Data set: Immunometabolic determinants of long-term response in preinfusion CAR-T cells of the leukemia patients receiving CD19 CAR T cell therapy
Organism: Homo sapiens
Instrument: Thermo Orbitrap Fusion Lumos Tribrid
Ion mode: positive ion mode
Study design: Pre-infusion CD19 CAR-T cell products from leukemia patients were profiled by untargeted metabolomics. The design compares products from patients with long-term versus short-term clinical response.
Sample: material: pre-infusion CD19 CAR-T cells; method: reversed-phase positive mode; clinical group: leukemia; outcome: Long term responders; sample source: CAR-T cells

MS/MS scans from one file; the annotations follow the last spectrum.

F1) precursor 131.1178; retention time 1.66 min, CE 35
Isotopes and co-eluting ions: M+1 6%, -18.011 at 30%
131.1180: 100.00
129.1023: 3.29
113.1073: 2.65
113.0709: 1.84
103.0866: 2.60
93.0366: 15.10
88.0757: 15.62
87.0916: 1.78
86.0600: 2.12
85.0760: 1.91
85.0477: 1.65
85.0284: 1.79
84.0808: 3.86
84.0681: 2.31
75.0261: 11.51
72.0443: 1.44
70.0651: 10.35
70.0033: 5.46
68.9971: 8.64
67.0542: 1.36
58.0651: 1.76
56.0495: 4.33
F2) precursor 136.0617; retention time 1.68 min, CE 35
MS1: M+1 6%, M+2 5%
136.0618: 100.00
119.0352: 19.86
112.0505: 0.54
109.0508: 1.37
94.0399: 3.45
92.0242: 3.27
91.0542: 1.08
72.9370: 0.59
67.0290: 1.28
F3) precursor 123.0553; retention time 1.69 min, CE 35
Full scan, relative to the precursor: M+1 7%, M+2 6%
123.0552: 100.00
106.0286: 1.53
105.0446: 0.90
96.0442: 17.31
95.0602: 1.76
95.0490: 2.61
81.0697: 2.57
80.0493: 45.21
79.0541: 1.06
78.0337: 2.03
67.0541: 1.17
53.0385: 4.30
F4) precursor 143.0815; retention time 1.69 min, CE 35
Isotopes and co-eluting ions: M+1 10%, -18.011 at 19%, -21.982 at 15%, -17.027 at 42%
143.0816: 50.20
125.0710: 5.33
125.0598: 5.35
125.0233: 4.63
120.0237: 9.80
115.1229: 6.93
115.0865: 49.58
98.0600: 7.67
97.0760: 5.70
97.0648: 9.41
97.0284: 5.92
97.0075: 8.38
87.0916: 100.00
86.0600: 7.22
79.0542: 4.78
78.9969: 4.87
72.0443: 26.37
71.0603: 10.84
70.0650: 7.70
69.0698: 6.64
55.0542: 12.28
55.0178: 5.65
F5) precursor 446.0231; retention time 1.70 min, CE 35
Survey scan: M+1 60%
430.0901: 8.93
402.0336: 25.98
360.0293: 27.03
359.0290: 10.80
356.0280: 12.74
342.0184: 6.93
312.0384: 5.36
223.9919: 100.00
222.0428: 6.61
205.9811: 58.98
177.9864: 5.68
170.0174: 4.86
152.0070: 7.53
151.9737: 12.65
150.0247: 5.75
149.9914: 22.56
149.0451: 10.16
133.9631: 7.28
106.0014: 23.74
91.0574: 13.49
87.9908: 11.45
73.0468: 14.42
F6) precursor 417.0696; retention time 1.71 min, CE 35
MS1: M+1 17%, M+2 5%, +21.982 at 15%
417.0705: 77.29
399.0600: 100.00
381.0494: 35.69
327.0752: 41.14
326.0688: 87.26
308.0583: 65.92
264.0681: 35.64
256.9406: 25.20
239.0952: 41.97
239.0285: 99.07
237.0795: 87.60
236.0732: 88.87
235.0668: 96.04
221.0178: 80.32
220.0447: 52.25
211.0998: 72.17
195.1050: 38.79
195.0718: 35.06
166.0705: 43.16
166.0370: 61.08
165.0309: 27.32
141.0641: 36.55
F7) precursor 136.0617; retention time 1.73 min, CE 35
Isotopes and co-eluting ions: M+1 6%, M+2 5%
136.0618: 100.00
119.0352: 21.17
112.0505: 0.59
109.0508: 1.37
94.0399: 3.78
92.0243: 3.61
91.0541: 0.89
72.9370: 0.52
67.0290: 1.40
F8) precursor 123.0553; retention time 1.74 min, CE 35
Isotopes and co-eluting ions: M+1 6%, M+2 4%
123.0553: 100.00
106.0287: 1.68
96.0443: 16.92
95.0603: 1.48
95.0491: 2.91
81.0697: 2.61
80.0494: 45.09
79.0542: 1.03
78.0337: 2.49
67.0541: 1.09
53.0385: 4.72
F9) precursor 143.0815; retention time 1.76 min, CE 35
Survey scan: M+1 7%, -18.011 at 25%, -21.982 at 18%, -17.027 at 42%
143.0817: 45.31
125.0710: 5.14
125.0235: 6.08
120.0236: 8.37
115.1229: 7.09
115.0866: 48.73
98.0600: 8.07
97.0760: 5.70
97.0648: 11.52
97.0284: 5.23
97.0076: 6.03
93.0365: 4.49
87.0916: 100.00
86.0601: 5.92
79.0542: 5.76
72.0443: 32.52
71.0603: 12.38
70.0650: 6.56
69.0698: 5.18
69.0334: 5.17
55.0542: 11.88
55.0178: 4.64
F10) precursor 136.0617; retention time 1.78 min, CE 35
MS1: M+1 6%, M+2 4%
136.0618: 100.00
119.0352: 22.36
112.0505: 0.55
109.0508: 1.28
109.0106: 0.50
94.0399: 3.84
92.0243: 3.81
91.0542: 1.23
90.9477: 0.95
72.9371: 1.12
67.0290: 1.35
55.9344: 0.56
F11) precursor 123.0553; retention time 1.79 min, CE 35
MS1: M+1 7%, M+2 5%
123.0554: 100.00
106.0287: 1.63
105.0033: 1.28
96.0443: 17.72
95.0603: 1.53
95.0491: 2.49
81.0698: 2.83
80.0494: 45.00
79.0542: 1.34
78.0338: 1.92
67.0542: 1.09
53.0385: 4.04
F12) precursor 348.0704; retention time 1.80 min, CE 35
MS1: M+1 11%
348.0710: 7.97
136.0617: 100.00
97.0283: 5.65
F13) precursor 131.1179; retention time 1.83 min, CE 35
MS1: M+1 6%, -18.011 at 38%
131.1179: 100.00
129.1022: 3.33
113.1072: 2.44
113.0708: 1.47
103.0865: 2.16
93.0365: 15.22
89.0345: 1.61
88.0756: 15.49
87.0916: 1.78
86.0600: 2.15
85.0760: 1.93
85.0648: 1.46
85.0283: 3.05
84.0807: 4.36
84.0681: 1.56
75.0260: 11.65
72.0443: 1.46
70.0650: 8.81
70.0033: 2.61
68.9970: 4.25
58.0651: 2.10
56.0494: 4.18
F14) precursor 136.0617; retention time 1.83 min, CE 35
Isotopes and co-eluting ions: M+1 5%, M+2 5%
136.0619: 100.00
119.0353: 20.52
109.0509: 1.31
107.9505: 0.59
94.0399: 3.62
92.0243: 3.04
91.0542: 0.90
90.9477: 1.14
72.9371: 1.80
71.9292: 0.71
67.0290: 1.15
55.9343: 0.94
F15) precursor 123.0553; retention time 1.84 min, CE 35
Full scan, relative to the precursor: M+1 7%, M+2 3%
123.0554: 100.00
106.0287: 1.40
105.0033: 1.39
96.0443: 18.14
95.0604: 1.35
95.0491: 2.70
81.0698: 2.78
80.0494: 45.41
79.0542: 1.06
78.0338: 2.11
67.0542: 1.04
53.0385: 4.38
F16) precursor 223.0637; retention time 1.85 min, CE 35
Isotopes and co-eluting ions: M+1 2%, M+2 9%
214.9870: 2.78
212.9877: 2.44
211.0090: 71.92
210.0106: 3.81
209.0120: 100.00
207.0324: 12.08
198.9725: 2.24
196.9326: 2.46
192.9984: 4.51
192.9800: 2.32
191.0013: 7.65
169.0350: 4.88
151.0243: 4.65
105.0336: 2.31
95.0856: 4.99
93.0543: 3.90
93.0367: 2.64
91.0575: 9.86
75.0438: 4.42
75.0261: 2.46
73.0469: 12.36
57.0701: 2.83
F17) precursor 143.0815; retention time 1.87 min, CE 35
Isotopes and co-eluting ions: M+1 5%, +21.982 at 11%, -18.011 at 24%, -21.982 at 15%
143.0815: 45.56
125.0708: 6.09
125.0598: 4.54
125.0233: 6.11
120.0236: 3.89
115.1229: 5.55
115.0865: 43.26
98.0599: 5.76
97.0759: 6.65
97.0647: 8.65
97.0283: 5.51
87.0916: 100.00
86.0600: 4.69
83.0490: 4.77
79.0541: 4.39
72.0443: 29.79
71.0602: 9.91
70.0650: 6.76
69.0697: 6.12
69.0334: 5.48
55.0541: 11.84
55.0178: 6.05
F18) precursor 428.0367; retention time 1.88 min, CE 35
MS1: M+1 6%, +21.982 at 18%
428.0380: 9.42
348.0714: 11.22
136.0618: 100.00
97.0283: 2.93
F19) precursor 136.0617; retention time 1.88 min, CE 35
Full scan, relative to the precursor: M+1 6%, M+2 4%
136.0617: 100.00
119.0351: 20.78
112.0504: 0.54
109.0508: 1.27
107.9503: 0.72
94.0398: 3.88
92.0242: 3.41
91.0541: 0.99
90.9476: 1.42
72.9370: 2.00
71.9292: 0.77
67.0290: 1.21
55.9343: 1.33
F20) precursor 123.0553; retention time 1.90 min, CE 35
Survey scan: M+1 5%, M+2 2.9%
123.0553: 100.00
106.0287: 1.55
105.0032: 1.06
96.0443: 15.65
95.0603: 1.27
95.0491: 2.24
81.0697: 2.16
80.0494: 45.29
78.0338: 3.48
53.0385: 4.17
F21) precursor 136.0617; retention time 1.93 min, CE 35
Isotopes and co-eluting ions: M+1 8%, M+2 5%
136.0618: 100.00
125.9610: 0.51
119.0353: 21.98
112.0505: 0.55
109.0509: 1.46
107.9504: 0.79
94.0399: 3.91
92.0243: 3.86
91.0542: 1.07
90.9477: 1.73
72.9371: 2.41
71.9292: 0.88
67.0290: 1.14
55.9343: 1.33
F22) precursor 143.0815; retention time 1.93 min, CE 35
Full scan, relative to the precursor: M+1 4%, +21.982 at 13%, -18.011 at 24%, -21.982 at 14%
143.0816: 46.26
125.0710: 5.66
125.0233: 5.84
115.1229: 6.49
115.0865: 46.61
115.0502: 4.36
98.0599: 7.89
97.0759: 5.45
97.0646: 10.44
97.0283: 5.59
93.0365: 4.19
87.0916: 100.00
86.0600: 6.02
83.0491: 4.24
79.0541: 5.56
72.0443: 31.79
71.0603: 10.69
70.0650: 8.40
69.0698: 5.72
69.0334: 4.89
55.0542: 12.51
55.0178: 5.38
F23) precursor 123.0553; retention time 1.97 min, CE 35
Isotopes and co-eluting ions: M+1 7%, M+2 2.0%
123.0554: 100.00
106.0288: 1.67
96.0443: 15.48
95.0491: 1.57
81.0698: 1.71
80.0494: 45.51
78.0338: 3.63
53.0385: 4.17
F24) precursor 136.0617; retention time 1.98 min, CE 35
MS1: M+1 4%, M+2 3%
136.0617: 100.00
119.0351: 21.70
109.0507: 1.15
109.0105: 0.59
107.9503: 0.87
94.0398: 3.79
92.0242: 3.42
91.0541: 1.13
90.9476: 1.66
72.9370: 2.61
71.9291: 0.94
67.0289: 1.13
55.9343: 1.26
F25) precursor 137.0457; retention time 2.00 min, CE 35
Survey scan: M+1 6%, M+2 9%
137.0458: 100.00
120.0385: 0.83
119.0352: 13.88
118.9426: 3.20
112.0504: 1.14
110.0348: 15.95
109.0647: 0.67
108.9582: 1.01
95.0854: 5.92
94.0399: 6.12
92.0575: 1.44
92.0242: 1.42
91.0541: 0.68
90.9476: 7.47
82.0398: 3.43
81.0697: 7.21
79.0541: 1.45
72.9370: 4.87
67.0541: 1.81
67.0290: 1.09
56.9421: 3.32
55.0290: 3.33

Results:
F1 (131.1178): The ion is C6H15N2O+. Possibly formed in the source.
Peaks: 56.0495 C3H6N+ (loss of C3H9NO); 58.0651 C3H8N+ (loss of C3H7NO); 67.0542 C5H7+ (loss of CH8N2O); 70.0651 C4H8N+ (loss of C2H7NO); 72.0443 C3H6NO+ (loss of C3H9N); 84.0808 C5H10N+ (loss of CH5NO); 85.0760 C4H9N2+ (loss of C2H6O); 86.0600 C4H8NO+ (loss of C2H7N); 87.0916 C4H11N2+ (loss of C2H4O); 88.0757 C4H10NO+ (loss of C2H5N); 103.0866 C4H11N2O+ (loss of C2H4); 113.1073 C6H13N2+ (loss of H2O); 131.1180 C6H15N2O+ (precursor)
F2 (136.0617): Level 2: Adenine | C5H5N5 | [M+H]+ | Nc1ncnc2[nH]cnc12 Isomers are not excluded.
Peaks: 67.0290 C3H3N2+ (loss of C2H3N3); 92.0242 C4H2N3+ (loss of CH4N2); 94.0399 C4H4N3+ (loss of CH2N2); 109.0508 C4H5N4+ (loss of HCN); 119.0352 C5H3N4+ (loss of NH3); 136.0618 C5H6N5+ (precursor)
F3 (123.0553): [M+H]+, C6H6N2O, c1ccc(C(N)=O)cn1, Nicotinamide [level 2] The isomer Isonicotinamide (NC(=O)c1ccncc1) fits about as well.
Peaks: 53.0385 C4H5+ (loss of C2H2N2O); 78.0337 C5H4N+ (loss of CH3NO); 80.0493 C5H6N+ (loss of HNCO); 96.0442 C5H6NO+ (loss of HCN); 105.0446 C6H5N2+ (loss of H2O); 106.0286 C6H4NO+ (loss of NH3); 123.0552 C6H7N2O+ (precursor)
F4 (143.0815): The ion is C6H11N2O2+. Estimated probability 0.99.
Peaks: 55.0178 C3H3O+ (loss of C3H8N2O); 55.0542 C4H7+ (loss of C2H4N2O2); 69.0698 C5H9+ (loss of CH2N2O2); 70.0650 C4H8N+ (loss of C2H3NO2); 71.0603 C3H7N2+ (loss of C3H4O2); 72.0443 C3H6NO+ (loss of C3H5NO); 86.0600 C4H8NO+ (loss of C2H3NO); 87.0916 C4H11N2+ (loss of C2O2); 97.0284 C5H5O2+ (loss of CH6N2); 97.0760 C5H9N2+ (loss of CH2O2); 98.0600 C5H8NO+ (loss of CH3NO); 115.0865 C5H11N2O+ (loss of CO); 125.0710 C6H9N2O+ (loss of H2O); 143.0816 C6H11N2O2+ (precursor)
F5 (446.0231): No confident match or formula.
F6 (417.0696): Not annotated.
F7 (136.0617): Adenine, C5H5N5, [M+H]+, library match (level 2). SMILES Nc1ncnc2[nH]cnc12.
Peaks: 67.0290 C3H3N2+ (loss of C2H3N3); 92.0243 C4H2N3+ (loss of CH4N2); 94.0399 C4H4N3+ (loss of CH2N2); 109.0508 C4H5N4+ (loss of HCN); 119.0352 C5H3N4+ (loss of NH3); 136.0618 C5H6N5+ (precursor)
F8 (123.0553): Nicotinamide, C6H6N2O, [M+H]+, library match (level 2). SMILES NC(=O)c1cccnc1 The spectrum does not separate it from Isonicotinamide (NC(=O)c1ccncc1).
Peaks: 53.0385 C4H5+ (loss of C2H2N2O); 78.0337 C5H4N+ (loss of CH3NO); 80.0494 C5H6N+ (loss of HNCO); 96.0443 C5H6NO+ (loss of HCN); 106.0287 C6H4NO+ (loss of NH3); 123.0553 C6H7N2O+ (precursor)
F9 (143.0815): The ion is C6H11N2O2+. Estimated probability 0.99.
Peaks: 55.0178 C3H3O+ (loss of C3H8N2O); 55.0542 C4H7+ (loss of C2H4N2O2); 69.0334 C4H5O+ (loss of C2H6N2O); 69.0698 C5H9+ (loss of CH2N2O2); 70.0650 C4H8N+ (loss of C2H3NO2); 71.0603 C3H7N2+ (loss of C3H4O2); 72.0443 C3H6NO+ (loss of C3H5NO); 86.0601 C4H8NO+ (loss of C2H3NO); 87.0916 C4H11N2+ (loss of C2O2); 97.0284 C5H5O2+ (loss of CH6N2); 97.0760 C5H9N2+ (loss of CH2O2); 98.0600 C5H8NO+ (loss of CH3NO); 115.0866 C5H11N2O+ (loss of CO); 125.0710 C6H9N2O+ (loss of H2O); 143.0817 C6H11N2O2+ (precursor)
F10 (136.0617): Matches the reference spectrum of Adenine. Formula C5H5N5, ion [M+H]+, structure Nc1ncnc2[nH]cnc12. Stereochemistry is not determined. Possibly an in-source product of F12.
Peaks: 67.0290 C3H3N2+ (loss of C2H3N3); 92.0243 C4H2N3+ (loss of CH4N2); 94.0399 C4H4N3+ (loss of CH2N2); 109.0508 C4H5N4+ (loss of HCN); 119.0352 C5H3N4+ (loss of NH3); 136.0618 C5H6N5+ (precursor)
F11 (123.0553): C6H6N2O, seen as [M+H]+. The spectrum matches Nicotinamide, NC(=O)c1cccnc1 (MSI level 2). Alternative with the same formula: Isonicotinamide (NC(=O)c1ccncc1).
Peaks: 53.0385 C4H5+ (loss of C2H2N2O); 78.0338 C5H4N+ (loss of CH3NO); 80.0494 C5H6N+ (loss of HNCO); 96.0443 C5H6NO+ (loss of HCN); 106.0287 C6H4NO+ (loss of NH3); 123.0554 C6H7N2O+ (precursor)
F12 (348.0704): The ion is C10H15N5O7P+.
Peaks: 97.0283 C5H5O2+; 136.0617 C5H6N5+; 348.0710 C10H15N5O7P+ (precursor)
Ranked candidates for C10H14N5O7P [M+H]+: adenosine 5'-monophosphate, Nc1ncnc2c1ncn2C1OC(COP(=O)(O)O)C(O)C1O, p=0.38; 2'-Adenylic acid, Nc1ncnc2c1ncn2C1OC(CO)C(O)C1OP(=O)(O)O, p=0.14; 3'-AMP, Nc1ncnc2c1ncn2C1OC(CO)C(OP(=O)(O)O)C1O, p=0.04; Alpha-adenosine monophosphate, Nc1ncnc2ncn(C3OC(COP(=O)(O)O)C(O)C3O)c12, p=0.03; none of these, p=0.41
F13 (131.1179): The ion is C6H15N2O+. Possibly formed in the source. Estimated probability 1.00.
Peaks: 56.0494 C3H6N+ (loss of C3H9NO); 58.0651 C3H8N+ (loss of C3H7NO); 70.0650 C4H8N+ (loss of C2H7NO); 72.0443 C3H6NO+ (loss of C3H9N); 84.0807 C5H10N+ (loss of CH5NO); 85.0648 C5H9O+ (loss of CH6N2); 85.0760 C4H9N2+ (loss of C2H6O); 86.0600 C4H8NO+ (loss of C2H7N); 87.0916 C4H11N2+ (loss of C2H4O); 88.0756 C4H10NO+ (loss of C2H5N); 103.0865 C4H11N2O+ (loss of C2H4); 113.1072 C6H13N2+ (loss of H2O); 131.1179 C6H15N2O+ (precursor)
F14 (136.0617): Level 2: Adenine | C5H5N5 | [M+H]+ | c12ncnc(N)c1nc[nH]2 Possibly an in-source product of F12.
Peaks: 67.0290 C3H3N2+ (loss of C2H3N3); 92.0243 C4H2N3+ (loss of CH4N2); 94.0399 C4H4N3+ (loss of CH2N2); 109.0509 C4H5N4+ (loss of HCN); 119.0353 C5H3N4+ (loss of NH3); 136.0619 C5H6N5+ (precursor)
F15 (123.0553): Nicotinamide, C6H6N2O, [M+H]+, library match (level 2). SMILES NC(=O)c1cccnc1 The spectrum does not separate it from Isonicotinamide (NC(=O)c1ccncc1).
Peaks: 53.0385 C4H5+ (loss of C2H2N2O); 78.0338 C5H4N+ (loss of CH3NO); 80.0494 C5H6N+ (loss of HNCO); 96.0443 C5H6NO+ (loss of HCN); 106.0287 C6H4NO+ (loss of NH3); 123.0554 C6H7N2O+ (precursor)
F16 (223.0637): Unknown.
F17 (143.0815): The ion is C6H11N2O2+.
Peaks: 55.0178 C3H3O+ (loss of C3H8N2O); 55.0541 C4H7+ (loss of C2H4N2O2); 69.0334 C4H5O+ (loss of C2H6N2O); 69.0697 C5H9+ (loss of CH2N2O2); 70.0650 C4H8N+ (loss of C2H3NO2); 71.0602 C3H7N2+ (loss of C3H4O2); 72.0443 C3H6NO+ (loss of C3H5NO); 83.0490 C5H7O+ (loss of CH4N2O); 86.0600 C4H8NO+ (loss of C2H3NO); 87.0916 C4H11N2+ (loss of C2O2); 97.0283 C5H5O2+ (loss of CH6N2); 97.0759 C5H9N2+ (loss of CH2O2); 98.0599 C5H8NO+ (loss of CH3NO); 115.0865 C5H11N2O+ (loss of CO); 125.0708 C6H9N2O+ (loss of H2O); 143.0815 C6H11N2O2+ (precursor)
F18 (428.0367): Level 2: Adenosine 5'-diphosphate | C10H15N5O10P2 | [M+H]+ | Nc1ncnc2c1ncn2C1OC(COP(=O)(O)OP(=O)(O)O)C(O)C1O Alternative with the same formula: Adenosine 3',5'-diphosphate (Nc1ncnc2c1ncn2C1OC(COP(=O)(O)O)C(OP(=O)(O)O)C1O).
Peaks: 97.0283 C5H5O2+; 136.0618 C5H6N5+; 428.0380 C10H16N5O10P2+ (precursor)
F19 (136.0617): Adenine, C5H5N5, [M+H]+, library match (level 2). SMILES Nc1ncnc2[nH]cnc12 May be an in-source fragment of F18.
Peaks: 67.0290 C3H3N2+ (loss of C2H3N3); 92.0242 C4H2N3+ (loss of CH4N2); 94.0398 C4H4N3+ (loss of CH2N2); 109.0508 C4H5N4+ (loss of HCN); 119.0351 C5H3N4+ (loss of NH3); 136.0617 C5H6N5+ (precursor)
F20 (123.0553): Nicotinamide, C6H6N2O, [M+H]+, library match (level 2). SMILES c1cncc(C(N)=O)c1 The spectrum does not separate it from Isonicotinamide (NC(=O)c1ccncc1).
Peaks: 53.0385 C4H5+ (loss of C2H2N2O); 78.0338 C5H4N+ (loss of CH3NO); 80.0494 C5H6N+ (loss of HNCO); 96.0443 C5H6NO+ (loss of HCN); 106.0287 C6H4NO+ (loss of NH3); 123.0553 C6H7N2O+ (precursor)
F21 (136.0617): [M+H]+, C5H5N5, Nc1ncnc2[nH]cnc12, Adenine [level 2] May be an in-source fragment of F18.
Peaks: 67.0290 C3H3N2+ (loss of C2H3N3); 92.0243 C4H2N3+ (loss of CH4N2); 94.0399 C4H4N3+ (loss of CH2N2); 109.0509 C4H5N4+ (loss of HCN); 119.0353 C5H3N4+ (loss of NH3); 136.0618 C5H6N5+ (precursor)
F22 (143.0815): The ion is C6H11N2O2+.
Peaks: 55.0178 C3H3O+ (loss of C3H8N2O); 55.0542 C4H7+ (loss of C2H4N2O2); 69.0334 C4H5O+ (loss of C2H6N2O); 69.0698 C5H9+ (loss of CH2N2O2); 70.0650 C4H8N+ (loss of C2H3NO2); 71.0603 C3H7N2+ (loss of C3H4O2); 72.0443 C3H6NO+ (loss of C3H5NO); 83.0491 C5H7O+ (loss of CH4N2O); 86.0600 C4H8NO+ (loss of C2H3NO); 87.0916 C4H11N2+ (loss of C2O2); 97.0283 C5H5O2+ (loss of CH6N2); 97.0759 C5H9N2+ (loss of CH2O2); 98.0599 C5H8NO+ (loss of CH3NO); 115.0502 C4H7N2O2+ (loss of C2H4); 115.0865 C5H11N2O+ (loss of CO); 125.0710 C6H9N2O+ (loss of H2O); 143.0816 C6H11N2O2+ (precursor)
F23 (123.0553): [M+H]+, C6H6N2O, c1(C(N)=O)cccnc1, Nicotinamide [level 2] The isomer Isonicotinamide (NC(=O)c1ccncc1) fits about as well.
Peaks: 53.0385 C4H5+ (loss of C2H2N2O); 78.0338 C5H4N+ (loss of CH3NO); 80.0494 C5H6N+ (loss of HNCO); 96.0443 C5H6NO+ (loss of HCN); 106.0288 C6H4NO+ (loss of NH3); 123.0554 C6H7N2O+ (precursor)
F24 (136.0617): [M+H]+ of Adenine (C5H5N5); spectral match. n1cnc2[nH]cnc2c1N.
Peaks: 67.0289 C3H3N2+ (loss of C2H3N3); 92.0242 C4H2N3+ (loss of CH4N2); 94.0398 C4H4N3+ (loss of CH2N2); 109.0507 C4H5N4+ (loss of HCN); 119.0351 C5H3N4+ (loss of NH3); 136.0617 C5H6N5+ (precursor)
F25 (137.0457): The ion is C5H5N4O+. Possibly formed in the source. Estimated probability 1.00.
Peaks: 55.0290 C2H3N2+ (loss of C3H2N2O); 67.0290 C3H3N2+ (loss of C2H2N2O); 82.0398 C3H4N3+ (loss of C2HNO); 92.0242 C4H2N3+ (loss of CH3NO); 94.0399 C4H4N3+ (loss of HNCO); 110.0348 C4H4N3O+ (loss of HCN); 119.0352 C5H3N4+ (loss of H2O); 137.0458 C5H5N4O+ (precursor)
